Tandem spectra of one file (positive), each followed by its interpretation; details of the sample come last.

{"title": "S1", "chargeState": "1+", "precursorMz": 277.1186, "mz": [259.1073, 231.1129, 214.1441, 181.0864, 143.0707, 141.0915, 139.0758, 129.0552, 120.0813, 117.0550, 113.0602, 105.0376, 101.0604, 100.0765, 87.0449, 84.0452, 79.0222, 73.0658], "y": [168, 585, 291, 167, 219, 216, 220, 140, 1000, 141, 122, 109, 163, 374, 191, 175, 166, 379], "annotation": ["C14H15N2O3+ loss of H2O", "C13H15N2O2+ loss of CH2O2", "", "C10H13O3+ loss of C4H4N2O", "", "C8H13O2+ loss of C6H4N2O2", "C8H11O2+ loss of C6H6N2O2", "C6H9O3+ loss of C8H8N2O", "C8H10N+ loss of C6H7NO4", "C5H9O3+ loss of C9H8N2O", "C6H9O2+ loss of C8H8N2O2", "", "C5H9O2+ loss of C9H8N2O2", "C5H10NO+ loss of C9H7NO3", "C4H7O2+ loss of C10H10N2O2", "C4H6NO+ loss of C10H11NO3", "", "C4H9O+"]}
Call: C14H17N2O4+; most likely C14H16N2O4 as [M+H]+. No structure assigned. Class: Carboxylic acids and derivatives. It comes off at 167 s.
Structure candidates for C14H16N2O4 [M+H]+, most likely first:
  3-(5-benzyl-3,6-dioxopiperazin-2-yl)propanoic acid, O=C(O)CCC1NC(=O)C(Cc2ccccc2)NC1=O: 0.19
  something else: 0.81

{"title": "S2", "chargeState": "1+", "precursorMz": 201.1125, "mz": [201.1125, 181.0862, 157.0497, 155.0704, 140.0789, 139.0757, 130.0586, 129.0552, 128.0711, 113.0602, 111.0445, 109.0289, 101.0604, 101.0241, 86.0608, 83.0500, 73.0658, 57.0346], "y": [422, 124, 82, 89, 112, 504, 40, 1000, 45, 45, 237, 176, 208, 786, 67, 92, 294, 107], "annotation": ["precursor", "", "C7H9O4+ loss of C3H8", "C8H11O3+ loss of C2H6O", "", "C8H11O2+ loss of C2H6O2", "", "C6H9O3+ loss of C4H8O", "", "C6H9O2+ loss of C4H8O2", "C6H7O2+ loss of C4H10O2", "C6H5O2+ loss of C4H12O2", "C5H9O2+ loss of C5H8O2", "C4H5O3+ loss of C6H12O", "", "C5H7O+ loss of C5H10O3", "C4H9O+ loss of C6H8O3", "C3H5O+ loss of C7H12O3"]}
Call: The ion is C10H17O4+. It comes off at 174 s.
Structure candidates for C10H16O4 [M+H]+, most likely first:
  1,6-dioxacyclododecane-7,12-dione, O=C1CCCCC(=O)OCCCCO1: 0.10
  something else: 0.90

{"title": "S3", "chargeState": "1+", "precursorMz": 227.1394, "mz": [227.1392, 199.1446, 181.1339, 180.0485, 153.1387, 136.1127, 122.0605, 117.0551, 114.9832, 114.0920, 114.0555, 113.0237, 87.1005, 86.0973, 86.0609, 85.0292, 73.0658, 68.0505], "y": [1000, 62, 42, 12, 28, 12, 27, 38, 15, 12, 60, 30, 20, 403, 132, 46, 13, 13], "annotation": ["precursor", "C10H19N2O2+ loss of CO", "C10H17N2O+ loss of CH2O2", "", "C9H17N2+ loss of C2H2O3", "", "C7H8NO+ loss of C4H11NO2", "C5H9O3+ loss of C6H10N2", "", "", "C5H8NO2+ loss of C6H11NO", "C5H5O3+ loss of C6H14N2", "", "C5H12N+ loss of C6H7NO3", "C4H8NO+ loss of C7H11NO2", "C4H5O2+ loss of C7H14N2O", "", ""]}
Call: The ion is C11H19N2O3+. Class: Carboxylic acids and derivatives. It comes off at 175 s.

{"title": "S4", "chargeState": "1+", "precursorMz": 203.0917, "mz": [203.0919, 201.1129, 157.0497, 141.0913, 130.0585, 129.0552, 112.0479, 111.0446, 102.0274, 101.0604, 101.0241, 87.0449, 85.0656, 85.0292, 83.0500, 73.0658, 73.0294, 57.0346], "y": [275, 219, 76, 61, 89, 949, 30, 288, 50, 119, 1000, 40, 28, 45, 134, 218, 41, 141], "annotation": ["precursor", "", "C7H9O4+ loss of C2H6O", "C8H13O2+ loss of CH2O3", "", "C6H9O3+ loss of C3H6O2", "", "C6H7O2+ loss of C3H8O3", "", "C5H9O2+ loss of C4H6O3", "C4H5O3+ loss of C5H10O2", "C4H7O2+ loss of C5H8O3", "", "C4H5O2+ loss of C5H10O3", "C5H7O+ loss of C4H8O4", "C4H9O+ loss of C5H6O4", "C3H5O2+ loss of C6H10O3", "C3H5O+ loss of C6H10O4"]}
Call: The ion is C9H15O5+. It comes off at 176 s.

{"title": "S5", "chargeState": "1+", "precursorMz": 273.0966, "mz": [171.0653, 143.0706, 141.0912, 129.0551, 117.0550, 113.0713, 113.0600, 111.0445, 103.0397, 101.0605, 101.0241, 87.0449, 85.0292, 73.0658, 71.0501, 70.0661, 69.0346, 57.0346], "y": [751, 203, 268, 361, 344, 139, 188, 705, 266, 520, 449, 273, 140, 1000, 165, 141, 344, 177], "annotation": ["C8H11O4+ loss of C4H6O3", "", "C8H13O2+ loss of C4H4O5", "C6H9O3+ loss of C6H8O4", "C5H9O3+ loss of C7H8O4", "", "C6H9O2+ loss of C6H8O5", "C6H7O2+ loss of C6H10O5", "C4H7O3+ loss of C8H10O4", "C5H9O2+ loss of C7H8O5", "C4H5O3+ loss of C8H12O4", "C4H7O2+ loss of C8H10O5", "C4H5O2+ loss of C8H12O5", "C4H9O+", "C4H7O+", "", "C4H5O+", "C3H5O+"]}
Call: Formula only (level 4): C12H16O7, [M+H]+. It comes off at 180 s.

{"title": "S6", "chargeState": "1+", "precursorMz": 317.1229, "mz": [317.1199, 299.0741, 229.0709, 181.0862, 159.0652, 157.0109, 145.0498, 143.0706, 139.0759, 129.0551, 117.0550, 115.0758, 111.0445, 101.0605, 101.0240, 85.0293, 73.0658, 57.0346], "y": [102, 114, 196, 132, 99, 192, 253, 131, 123, 208, 1000, 101, 168, 227, 213, 295, 308, 222], "annotation": ["", "", "C10H13O6+ loss of C4H8O2", "C10H13O3+ loss of C4H8O5", "C7H11O4+ loss of C7H10O4", "", "C6H9O4+ loss of C8H12O4", "", "C8H11O2+ loss of C6H10O6", "C6H9O3+ loss of C8H12O5", "C5H9O3+", "C6H11O2+", "C6H7O2+", "C5H9O2+", "C4H5O3+", "C4H5O2+", "C4H9O+", "C3H5O+"]}
Call: Formula only (level 4): ion C14H21O8+; adduct uncertain. It comes off at 185 s.

{"title": "S7", "chargeState": "1+", "precursorMz": 261.1237, "mz": [261.1234, 233.1286, 170.0688, 131.0497, 121.0847, 120.0812, 114.0554, 86.0608], "y": [879, 86, 50, 25, 91, 1000, 129, 364], "annotation": ["precursor", "C13H17N2O2+ loss of CO", "", "C9H7O+ loss of C5H10N2O2", "", "C8H10N+ loss of C6H7NO3", "C5H8NO2+ loss of C9H9NO", ""]}
Call: C14H16N2O3, [M+H]+: cyclo(Phe-4-Hyp) or an isomer (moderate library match). c1ccccc1CC1NC(=O)C2CC(O)CN2C1=O Could also be cyclo(-L-Phe-D-6-Hyp) (O=C1C(Cc2ccccc2)NC(=O)C2(O)CCCN12). Class: Carboxylic acids and derivatives. It comes off at 185 s.

{"title": "S8", "chargeState": "1+", "precursorMz": 305.1234, "mz": [287.1128, 278.0486, 262.1273, 227.1387, 173.0448, 159.0655, 145.0498, 143.0707, 129.0552, 120.0813, 117.0551, 116.0791, 115.0758, 101.0605, 101.0241, 81.0345, 73.0658, 57.0346], "y": [47, 46, 115, 59, 334, 48, 71, 184, 211, 60, 256, 70, 1000, 86, 271, 93, 338, 98], "annotation": ["C13H19O7+ loss of H2O", "", "", "", "C7H9O5+ loss of C6H12O3", "C7H11O4+ loss of C6H10O4", "C6H9O4+ loss of C7H12O4", "", "C6H9O3+ loss of C7H12O5", "", "C5H9O3+ loss of C8H12O5", "", "C6H11O2+ loss of C7H10O6", "C5H9O2+", "C4H5O3+", "C5H5O+", "C4H9O+", "C3H5O+"]}
Call: Best ion formula, uncertain: C13H21O8+. Another ion of the same compound would help confirm this. It comes off at 189 s.

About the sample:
Species: Fusarium fujikuroi
Instrument: Q Exactive
Study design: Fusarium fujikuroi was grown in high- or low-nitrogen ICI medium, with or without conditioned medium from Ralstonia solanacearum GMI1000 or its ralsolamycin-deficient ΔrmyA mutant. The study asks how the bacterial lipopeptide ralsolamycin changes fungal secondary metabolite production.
Material: culture extract
Medium: high-nitrogen ICI medium (60 mM NH4NO3)
Treatment: unconditioned medium control
Study: Fusarium
